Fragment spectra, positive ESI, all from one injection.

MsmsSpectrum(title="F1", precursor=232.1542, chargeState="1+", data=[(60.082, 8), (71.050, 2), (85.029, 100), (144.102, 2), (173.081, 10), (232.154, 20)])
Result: Lipid CAR 4:0 (C11H22NO4, [M]+), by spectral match. Belongs to acylcarnitine. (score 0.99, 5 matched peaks). Collision energy 27.5.
Peak formulas, by exact mass: 60.082: C3H10N+ | 71.050: C4H7O+ | 85.029: C4H5O2+ | 144.102: C7H14NO2+ (C4H8O2 lost) | 173.081: C8H13O4+ (C3H9N lost) | 232.154: C11H22NO4+ precursor

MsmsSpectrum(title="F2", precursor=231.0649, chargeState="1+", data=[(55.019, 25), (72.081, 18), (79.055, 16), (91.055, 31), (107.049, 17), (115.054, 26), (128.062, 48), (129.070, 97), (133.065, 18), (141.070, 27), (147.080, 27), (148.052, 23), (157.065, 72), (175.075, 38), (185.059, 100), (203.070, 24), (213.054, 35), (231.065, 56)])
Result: Composition C13H11O4+; not identified further. Collision energy 27.5.
Peak formulas, by exact mass: 55.019: C3H3O+ | 79.055: C6H7+ | 91.055: C7H7+ | 107.049: C7H7O+ | 115.054: C9H7+ | 128.062: C10H8+• | 129.070: C10H9+ | 133.065: C9H9O+ (C4H2O3 lost) | 141.070: C11H9+ (C2H2O4 lost) | 147.080: C10H11O+ (C3O3 lost) | 148.052: C9H8O2+• | 157.065: C11H9O+ (C2H2O3 lost) | 175.075: C11H11O2+ (C2O2 lost) | 185.059: C12H9O2+ (CH2O2 lost) | 203.070: C12H11O3+ (CO lost) | 213.054: C13H9O3+ (H2O lost) | 231.065: C13H11O4+ precursor

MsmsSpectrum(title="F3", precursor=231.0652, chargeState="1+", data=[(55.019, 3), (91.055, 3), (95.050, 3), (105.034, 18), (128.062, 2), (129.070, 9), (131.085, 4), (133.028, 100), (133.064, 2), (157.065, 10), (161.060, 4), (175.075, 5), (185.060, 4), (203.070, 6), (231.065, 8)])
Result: Composition C13H11O4+; not identified further. Collision energy 27.5.
Peak formulas, by exact mass: 105.034: C7H5O+ | 129.070: C10H9+ | 133.028: C8H5O2+ (C5H6O2 lost) | 157.065: C11H9O+ (C2H2O3 lost) | 161.060: C10H9O2+ (C3H2O2 lost) | 175.075: C11H11O2+ (C2O2 lost) | 185.060: C12H9O2+ (CH2O2 lost) | 203.070: C12H11O3+ (CO lost) | 231.065: C13H11O4+ precursor

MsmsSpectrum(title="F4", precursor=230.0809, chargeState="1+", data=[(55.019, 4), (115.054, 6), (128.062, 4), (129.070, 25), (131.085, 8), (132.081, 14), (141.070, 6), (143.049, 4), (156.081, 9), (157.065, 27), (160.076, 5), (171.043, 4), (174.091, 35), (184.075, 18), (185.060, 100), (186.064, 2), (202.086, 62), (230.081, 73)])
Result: C13H12NO3+; most likely C13H11NO3 as [M+H]+. No structure assigned. Collision energy 27.5.
Chance of each structure for C13H11NO3 [M+H]+: spiro[2H-indene-3,3'-piperidine]-1,2',6'-trione, O=C1CCC2(CC(=O)c3ccccc32)C(=O)N1: 7% | O=C1CC2(CCC(=O)c3ccccc32)C(=O)N1: 5% | something else: 88%
Peak formulas, by exact mass: 115.054: C9H7+ | 129.070: C10H9+ | 131.085: C10H11+ (C3HNO3 lost) | 132.081: C9H10N+ (C4H2O3 lost) | 141.070: C11H9+ (C2H3NO3 lost) | 143.049: C10H7O+ (C3H5NO2 lost) | 156.081: C11H10N+ (C2H2O3 lost) | 157.065: C11H9O+ (C2H3NO2 lost) | 160.076: C10H10NO+ (C3H2O2 lost) | 171.043: C11H7O2+ (C2H5NO lost) | 174.091: C11H12NO+ (C2O2 lost) | 184.075: C12H10NO+ (CH2O2 lost) | 185.060: C12H9O2+ (CH3NO lost) | 202.086: C12H12NO2+ (CO lost) | 230.081: C13H12NO3+ precursor

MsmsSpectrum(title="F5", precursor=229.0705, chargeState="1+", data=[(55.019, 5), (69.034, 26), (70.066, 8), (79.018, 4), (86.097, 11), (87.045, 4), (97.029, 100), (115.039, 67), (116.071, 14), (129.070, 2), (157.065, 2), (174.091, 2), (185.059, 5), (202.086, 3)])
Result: Ion C10H13O6+. It halves on fragmentation, so it may be [2M+H]+ of C5H6O3. Collision energy 27.5.
Peak formulas, by exact mass: 55.019: C3H3O+ | 69.034: C4H5O+ | 97.029: C5H5O2+ | 115.039: C5H7O3+

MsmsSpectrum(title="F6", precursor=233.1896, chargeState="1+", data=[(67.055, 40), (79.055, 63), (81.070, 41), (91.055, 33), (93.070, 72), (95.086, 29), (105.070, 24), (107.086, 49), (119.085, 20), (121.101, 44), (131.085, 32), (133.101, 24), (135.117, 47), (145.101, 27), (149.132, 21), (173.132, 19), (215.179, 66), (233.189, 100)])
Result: Composition C16H25O+; not identified further. Collision energy 27.5.
Peak formulas, by exact mass: 67.055: C5H7+ | 79.055: C6H7+ | 81.070: C6H9+ | 91.055: C7H7+ | 93.070: C7H9+ | 95.086: C7H11+ | 105.070: C8H9+ | 107.086: C8H11+ | 119.085: C9H11+ | 121.101: C9H13+ | 131.085: C10H11+ | 133.101: C10H13+ | 135.117: C10H15+ (C6H10O lost) | 145.101: C11H13+ (C5H12O lost) | 149.132: C11H17+ (C5H8O lost) | 173.132: C13H17+ (C3H8O lost) | 215.179: C16H23+ (H2O lost) | 233.189: C16H25O+ precursor

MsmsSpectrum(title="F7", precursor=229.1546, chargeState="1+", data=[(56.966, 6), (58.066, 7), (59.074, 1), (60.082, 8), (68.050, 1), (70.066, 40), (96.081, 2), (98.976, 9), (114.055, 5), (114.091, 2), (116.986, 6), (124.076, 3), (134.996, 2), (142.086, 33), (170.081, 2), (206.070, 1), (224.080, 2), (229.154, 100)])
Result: Composition C11H21N2O3+; not identified further. Likely class: Carboxylic acids and derivatives. Collision energy 27.5.
Chance of each structure for C11H20N2O3 [M]+: Tmap, CC(C(=O)N1CCCC1C(=O)[O-])[N+](C)(C)C: 30% | something else: 70%
Peak formulas, by exact mass: 58.066: C3H8N+ | 60.082: C3H10N+ | 70.066: C4H8N+ | 96.081: C6H10N+ | 114.055: C5H8NO2+ | 114.091: C6H12NO+ | 124.076: C7H10NO+ | 142.086: C7H12NO2+ (C4H9NO lost) | 170.081: C8H12NO3+ (C3H9N lost) | 229.154: C11H21N2O3+ precursor

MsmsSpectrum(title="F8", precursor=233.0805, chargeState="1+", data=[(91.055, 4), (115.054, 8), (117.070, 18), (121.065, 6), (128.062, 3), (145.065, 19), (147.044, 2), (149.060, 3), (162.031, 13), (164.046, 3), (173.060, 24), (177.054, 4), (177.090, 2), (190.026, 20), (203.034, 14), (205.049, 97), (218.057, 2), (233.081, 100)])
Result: Composition C13H13O4+; not identified further. Likely class: Coumarins and derivatives. Collision energy 27.5.
Peak formulas, by exact mass: 91.055: C7H7+ | 115.054: C9H7+ | 117.070: C9H9+ | 121.065: C8H9O+ | 145.065: C10H9O+ (C3H4O3 lost) | 162.031: C9H6O3+• | 173.060: C11H9O2+ (C2H4O2 lost) | 190.026: C10H6O4+• | 203.034: C11H7O4+ (C2H6 lost) | 205.049: C11H9O4+ (C2H4 lost) | 233.081: C13H13O4+ precursor

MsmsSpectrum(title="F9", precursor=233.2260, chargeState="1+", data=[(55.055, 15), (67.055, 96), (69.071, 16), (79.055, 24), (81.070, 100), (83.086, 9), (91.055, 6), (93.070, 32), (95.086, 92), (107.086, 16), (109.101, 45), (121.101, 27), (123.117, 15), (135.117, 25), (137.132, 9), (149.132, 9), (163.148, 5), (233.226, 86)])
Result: Composition C17H29+; not identified further. Collision energy 27.5.
Peak formulas, by exact mass: 55.055: C4H7+ | 67.055: C5H7+ | 69.071: C5H9+ | 79.055: C6H7+ | 81.070: C6H9+ | 83.086: C6H11+ | 91.055: C7H7+ | 93.070: C7H9+ | 95.086: C7H11+ | 107.086: C8H11+ | 109.101: C8H13+ | 121.101: C9H13+ | 123.117: C9H15+ | 135.117: C10H15+ (C7H14 lost) | 137.132: C10H17+ (C7H12 lost) | 149.132: C11H17+ (C6H12 lost) | 163.148: C12H19+ (C5H10 lost) | 233.226: C17H29+ precursor

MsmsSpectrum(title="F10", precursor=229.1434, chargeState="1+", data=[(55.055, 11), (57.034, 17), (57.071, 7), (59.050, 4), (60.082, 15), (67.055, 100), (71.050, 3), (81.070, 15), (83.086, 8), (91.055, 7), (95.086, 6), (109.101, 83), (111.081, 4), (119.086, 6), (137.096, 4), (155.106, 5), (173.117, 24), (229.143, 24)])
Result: C12H21O4+; most likely C12H20O4 as [M+H]+. No structure assigned. Collision energy 27.5.
Peak formulas, by exact mass: 55.055: C4H7+ | 57.034: C3H5O+ | 57.071: C4H9+ | 67.055: C5H7+ | 81.070: C6H9+ | 83.086: C6H11+ | 91.055: C7H7+ | 95.086: C7H11+ | 109.101: C8H13+ | 119.086: C9H11+ | 155.106: C9H15O2+ (C3H6O2 lost) | 173.117: C9H17O3+ (C3H4O lost) | 229.143: C12H21O4+ precursor

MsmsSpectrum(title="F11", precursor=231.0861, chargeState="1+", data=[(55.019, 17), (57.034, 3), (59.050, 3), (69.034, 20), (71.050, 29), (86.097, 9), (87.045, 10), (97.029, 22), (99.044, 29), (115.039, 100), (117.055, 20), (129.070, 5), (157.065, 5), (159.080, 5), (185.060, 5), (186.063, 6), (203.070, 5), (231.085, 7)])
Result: Composition C10H15O6+; not identified further. Collision energy 27.5.
Peak formulas, by exact mass: 55.019: C3H3O+ | 69.034: C4H5O+ | 71.050: C4H7O+ | 87.045: C4H7O2+ | 97.029: C5H5O2+ | 99.044: C5H7O2+ | 115.039: C5H7O3+ | 117.055: C5H9O3+ | 231.085: C10H15O6+ precursor

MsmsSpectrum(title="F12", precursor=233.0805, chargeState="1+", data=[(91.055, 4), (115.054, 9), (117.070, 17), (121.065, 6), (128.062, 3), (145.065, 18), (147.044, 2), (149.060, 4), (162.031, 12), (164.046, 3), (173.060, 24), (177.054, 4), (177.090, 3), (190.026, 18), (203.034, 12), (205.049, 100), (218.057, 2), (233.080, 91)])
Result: Composition C13H13O4+; not identified further. Likely class: Coumarins and derivatives. Collision energy 27.5.
Peak formulas, by exact mass: 91.055: C7H7+ | 115.054: C9H7+ | 117.070: C9H9+ | 121.065: C8H9O+ | 145.065: C10H9O+ (C3H4O3 lost) | 162.031: C9H6O3+• | 173.060: C11H9O2+ (C2H4O2 lost) | 190.026: C10H6O4+• | 203.034: C11H7O4+ (C2H6 lost) | 205.049: C11H9O4+ (C2H4 lost) | 233.080: C13H13O4+ precursor

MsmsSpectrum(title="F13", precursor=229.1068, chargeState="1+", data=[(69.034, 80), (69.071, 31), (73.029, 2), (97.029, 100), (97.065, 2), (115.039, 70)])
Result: Best ion formula, uncertain: C11H17O5+. Collision energy 27.5.
Peak formulas, by exact mass: 69.034: C4H5O+ | 69.071: C5H9+ | 97.029: C5H5O2+ | 115.039: C5H7O3+

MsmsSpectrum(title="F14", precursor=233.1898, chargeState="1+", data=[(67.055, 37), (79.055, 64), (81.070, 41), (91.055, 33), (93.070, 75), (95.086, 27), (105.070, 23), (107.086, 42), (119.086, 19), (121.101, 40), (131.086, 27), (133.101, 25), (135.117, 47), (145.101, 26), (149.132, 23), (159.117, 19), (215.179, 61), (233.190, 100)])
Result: Composition C16H25O+; not identified further. Collision energy 27.5.
Peak formulas, by exact mass: 67.055: C5H7+ | 79.055: C6H7+ | 81.070: C6H9+ | 91.055: C7H7+ | 93.070: C7H9+ | 95.086: C7H11+ | 105.070: C8H9+ | 107.086: C8H11+ | 119.086: C9H11+ | 121.101: C9H13+ | 131.086: C10H11+ | 133.101: C10H13+ | 135.117: C10H15+ (C6H10O lost) | 145.101: C11H13+ (C5H12O lost) | 149.132: C11H17+ (C5H8O lost) | 159.117: C12H15+ (C4H10O lost) | 215.179: C16H23+ (H2O lost) | 233.190: C16H25O+ precursor

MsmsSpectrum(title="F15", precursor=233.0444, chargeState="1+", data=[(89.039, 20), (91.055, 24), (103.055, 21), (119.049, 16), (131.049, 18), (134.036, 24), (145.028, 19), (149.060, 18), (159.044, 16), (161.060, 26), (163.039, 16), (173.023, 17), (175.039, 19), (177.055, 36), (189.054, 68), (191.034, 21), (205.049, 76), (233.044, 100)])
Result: Composition C12H9O5+; not identified further. Collision energy 27.5.
Peak formulas, by exact mass: 89.039: C7H5+ | 103.055: C8H7+ | 119.049: C8H7O+ | 131.049: C9H7O+ | 134.036: C8H6O2+• | 145.028: C9H5O2+ (C3H4O3 lost) | 149.060: C9H9O2+ (C3O3 lost) | 159.044: C10H7O2+ (C2H2O3 lost) | 161.060: C10H9O2+ (C2O3 lost) | 163.039: C9H7O3+ (C3H2O2 lost) | 175.039: C10H7O3+ (C2H2O2 lost) | 177.055: C10H9O3+ (C2O2 lost) | 189.054: C11H9O3+ (CO2 lost) | 191.034: C10H7O4+ (C2H2O lost) | 205.049: C11H9O4+ (CO lost) | 233.044: C12H9O5+ precursor

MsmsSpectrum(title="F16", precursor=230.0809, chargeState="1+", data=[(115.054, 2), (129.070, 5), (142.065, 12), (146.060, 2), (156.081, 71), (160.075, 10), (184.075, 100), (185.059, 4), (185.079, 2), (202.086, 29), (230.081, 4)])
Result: Level 4: C13H11NO3 | [M+H]+. Collision energy 27.5.
Peak formulas, by exact mass: 129.070: C10H9+ | 142.065: C10H8N+ (C3H4O3 lost) | 156.081: C11H10N+ (C2H2O3 lost) | 160.075: C10H10NO+ (C3H2O2 lost) | 184.075: C12H10NO+ (CH2O2 lost) | 185.059: C12H9O2+ (CH3NO lost) | 202.086: C12H12NO2+ (CO lost) | 230.081: C13H12NO3+ precursor

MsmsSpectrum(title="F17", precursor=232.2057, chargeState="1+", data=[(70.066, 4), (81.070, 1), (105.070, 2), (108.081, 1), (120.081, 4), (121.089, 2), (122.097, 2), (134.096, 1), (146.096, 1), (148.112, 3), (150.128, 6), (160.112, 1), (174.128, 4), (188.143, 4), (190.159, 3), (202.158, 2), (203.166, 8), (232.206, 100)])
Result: Composition C16H26N+; not identified further. Collision energy 27.5.
Peak formulas, by exact mass: 70.066: C4H8N+ | 81.070: C6H9+ | 105.070: C8H9+ | 108.081: C7H10N+ | 120.081: C8H10N+ | 121.089: C8H11N+• | 122.097: C8H12N+ | 134.096: C9H12N+ (C7H14 lost) | 146.096: C10H12N+ (C6H14 lost) | 148.112: C10H14N+ (C6H12 lost) | 150.128: C10H16N+ (C6H10 lost) | 160.112: C11H14N+ (C5H12 lost) | 174.128: C12H16N+ (C4H10 lost) | 188.143: C13H18N+ (C3H8 lost) | 190.159: C13H20N+ (C3H6 lost) | 202.158: C14H20N+ (C2H6 lost) | 203.166: C14H21N+• | 232.206: C16H26N+ precursor

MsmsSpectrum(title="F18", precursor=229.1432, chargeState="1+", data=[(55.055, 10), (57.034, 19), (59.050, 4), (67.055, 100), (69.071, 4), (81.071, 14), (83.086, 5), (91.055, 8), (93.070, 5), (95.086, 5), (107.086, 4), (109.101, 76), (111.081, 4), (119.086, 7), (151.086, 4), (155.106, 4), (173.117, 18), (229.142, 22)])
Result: C12H21O4+; most likely C12H20O4 as [M+H]+. No structure assigned. Collision energy 27.5.
Peak formulas, by exact mass: 55.055: C4H7+ | 57.034: C3H5O+ | 59.050: C3H7O+ | 67.055: C5H7+ | 81.071: C6H9+ | 83.086: C6H11+ | 91.055: C7H7+ | 93.070: C7H9+ | 95.086: C7H11+ | 109.101: C8H13+ | 119.086: C9H11+ | 173.117: C9H17O3+ (C3H4O lost) | 229.142: C12H21O4+ precursor

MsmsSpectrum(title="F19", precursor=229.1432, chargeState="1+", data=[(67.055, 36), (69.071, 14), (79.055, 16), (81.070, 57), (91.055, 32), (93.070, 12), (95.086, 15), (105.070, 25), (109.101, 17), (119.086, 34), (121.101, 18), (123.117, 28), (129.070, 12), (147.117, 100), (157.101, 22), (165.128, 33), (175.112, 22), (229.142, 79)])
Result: C12H20O4, seen as [M+H]+: FA 12:2;O2. Belongs to fatty acid. Collision energy 27.5.
Peak formulas, by exact mass: 67.055: C5H7+ | 69.071: C5H9+ | 79.055: C6H7+ | 81.070: C6H9+ | 91.055: C7H7+ | 93.070: C7H9+ | 95.086: C7H11+ | 105.070: C8H9+ | 109.101: C8H13+ | 119.086: C9H11+ | 121.101: C9H13+ | 123.117: C9H15+ | 129.070: C10H9+ | 147.117: C11H15+ (CH6O4 lost) | 157.101: C12H13+ (H8O4 lost) | 165.128: C11H17O+ (CH2O2 + H2O lost) | 175.112: C12H15O+ (3 H2O lost) | 229.142: C12H21O4+ precursor

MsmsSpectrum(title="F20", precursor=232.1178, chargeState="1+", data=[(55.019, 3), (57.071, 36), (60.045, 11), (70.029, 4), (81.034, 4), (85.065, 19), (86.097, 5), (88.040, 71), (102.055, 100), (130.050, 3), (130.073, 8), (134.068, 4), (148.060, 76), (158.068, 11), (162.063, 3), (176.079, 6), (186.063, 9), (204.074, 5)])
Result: C10H18NO5+; most likely C10H17NO5 as [M+H]+. No structure assigned. Likely class: Carboxylic acids and derivatives. Collision energy 27.5.
Peak formulas, by exact mass: 57.071: C4H9+ | 60.045: C2H6NO+ | 85.065: C5H9O+ | 86.097: C5H12N+ | 88.040: C3H6NO2+ | 102.055: C4H8NO2+ | 148.060: C5H10NO4+ (C5H8O lost)

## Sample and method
Species named by the depositors: Clematis chinensis
Mass spectrometer: Q Exactive
Title: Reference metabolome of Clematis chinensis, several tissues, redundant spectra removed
